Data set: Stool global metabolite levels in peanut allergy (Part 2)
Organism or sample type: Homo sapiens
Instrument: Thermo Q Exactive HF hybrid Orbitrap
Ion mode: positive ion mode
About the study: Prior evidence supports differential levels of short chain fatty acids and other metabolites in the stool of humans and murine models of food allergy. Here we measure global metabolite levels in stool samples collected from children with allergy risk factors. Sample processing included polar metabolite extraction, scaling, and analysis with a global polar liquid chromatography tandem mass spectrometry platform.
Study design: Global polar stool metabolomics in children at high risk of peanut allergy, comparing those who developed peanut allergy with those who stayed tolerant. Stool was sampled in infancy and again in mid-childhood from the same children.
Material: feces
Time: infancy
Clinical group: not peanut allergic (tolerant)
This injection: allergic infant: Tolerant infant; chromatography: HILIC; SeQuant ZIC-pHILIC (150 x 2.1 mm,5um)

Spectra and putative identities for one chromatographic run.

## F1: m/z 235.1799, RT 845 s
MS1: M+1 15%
58.0660 | 5 = C3H8N+
86.0971 | 100 = C5H12N+
235.1806 | 48 = C14H23N2O+ (precursor)
C14H23N2O+; most likely C14H22N2O as [M+H]+. No structure assigned.

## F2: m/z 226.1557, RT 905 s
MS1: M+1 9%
70.0659 | 27 = C4H8N+
84.0814 | 11 = C5H10N+
125.0711 | 17 = C6H9N2O+
154.0735 | 8 = C7H10N2O2+•
203.1242 | 2
209.1285 | 71 = C11H17N2O2+ (loss of NH3)
226.1550 | 100 = C11H20N3O2+ (precursor)
C11H20N3O2+; most likely C11H19N3O2 as [M+H]+. No structure assigned. Class: Carboxylic acids and derivatives.
Candidates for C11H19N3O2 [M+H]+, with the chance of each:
NCCCCC1NC(=O)C2CCCN2C1=O (30%)
none of these (70%)

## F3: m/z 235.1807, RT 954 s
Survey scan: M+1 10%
58.0659 | 5 = C3H8N+
86.0971 | 100 = C5H12N+
235.1806 | 46 = C14H23N2O+ (precursor)
C14H23N2O+; most likely C14H22N2O as [M+H]+. No structure assigned.

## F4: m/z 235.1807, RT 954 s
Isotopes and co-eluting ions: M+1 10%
58.0660 | 7 = C3H8N+
86.0971 | 100 = C5H12N+
235.1805 | 44 = C14H23N2O+ (precursor)
C14H23N2O+; most likely C14H22N2O as [M+H]+. No structure assigned.

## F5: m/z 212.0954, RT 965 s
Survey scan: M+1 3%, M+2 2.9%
58.0660 | 7 = C3H8N+
59.0500 | 1 = C3H7O+
72.0815 | 5 = C4H10N+
88.0764 | 1 = C4H10NO+
90.0922 | 4 = C4H12NO+
123.0114 | 3 = C3H7O3S+ (loss of C4H11NO)
168.0690 | 1 = C5H14NO3S+ (loss of C2H4O)
195.1128 | 1
212.0951 | 100 = C7H18NO4S+ (precursor)
Composition C7H18NO4S+; not identified further.

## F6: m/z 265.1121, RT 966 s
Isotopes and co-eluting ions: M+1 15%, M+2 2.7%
81.0454 | 12 = C4H5N2+
122.0715 | 100 = C6H8N3+ from *Cc1cnc(C)[nH]c1=N
144.0478 | 30 = C6H10NOS+
265.1114 | 5 = C12H17N4OS+ (precursor)
Putatively Thiamine (C12H17N4OS, [M]+): Cc1ncc(C[n+]2csc(CCO)c2C)c(=N)[nH]1

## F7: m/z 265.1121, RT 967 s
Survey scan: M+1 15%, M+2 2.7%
81.0454 | 12 = C4H5N2+
113.0300 | 3
122.0716 | 100 = C6H8N3+ from *Cc1cnc(C)[nH]c1=N
144.0478 | 26 = C6H10NOS+
265.1125 | 5 = C12H17N4OS+ (precursor)
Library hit: Thiamine; C12H17N4OS; [M]+; s1c[n+](Cc2cnc(C)[nH]c2=N)c(C)c1CCO. Belongs to Organoheterocyclic compounds > Diazines.

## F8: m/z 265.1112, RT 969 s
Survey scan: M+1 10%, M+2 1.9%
81.0454 | 12 = C4H5N2+
122.0716 | 100 = C6H8N3+ from *Cc1cnc(C)[nH]c1=N
144.0478 | 31 = C6H10NOS+
265.1111 | 6 = C12H17N4OS+ (precursor)
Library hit: Thiamine; C12H17N4OS; [M]+; Cc1ncc(C[n+]2csc(CCO)c2C)c(=N)[nH]1. (Diazines)

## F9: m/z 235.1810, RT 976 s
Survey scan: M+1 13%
58.0660 | 6 = C3H8N+
86.0971 | 100 = C5H12N+
235.1806 | 51 = C14H23N2O+ (precursor)
C14H23N2O+; most likely C14H22N2O as [M+H]+. No structure assigned.

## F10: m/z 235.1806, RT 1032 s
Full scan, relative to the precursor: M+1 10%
58.0660 | 7 = C3H8N+
86.0970 | 100 = C5H12N+
235.1809 | 48 = C14H23N2O+ (precursor)
C14H23N2O+; most likely C14H22N2O as [M+H]+. No structure assigned.

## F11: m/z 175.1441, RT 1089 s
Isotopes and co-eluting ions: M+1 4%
69.0706 | 6 = C5H9+
86.0971 | 100 = C5H12N+ (loss of C3H7NO2)
112.1125 | 17 = C7H14N+ (loss of CH5NO2)
158.1176 | 29 = C8H16NO2+ (loss of NH3)
175.1443 | 19 = C8H19N2O2+ (precursor)
Composition C8H19N2O2+; not identified further. Class: Carboxylic acids and derivatives.
Candidates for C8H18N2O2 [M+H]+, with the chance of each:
2-(3-aminopropylamino)-3-methylbutanoic acid, CC(C)C(NCCCN)C(=O)O (16%)
none of these (84%)

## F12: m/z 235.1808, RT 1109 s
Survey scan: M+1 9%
58.0659 | 4 = C3H8N+
86.0971 | 100 = C5H12N+
235.1807 | 45 = C14H23N2O+ (precursor)
C14H23N2O+; most likely C14H22N2O as [M+H]+. No structure assigned.
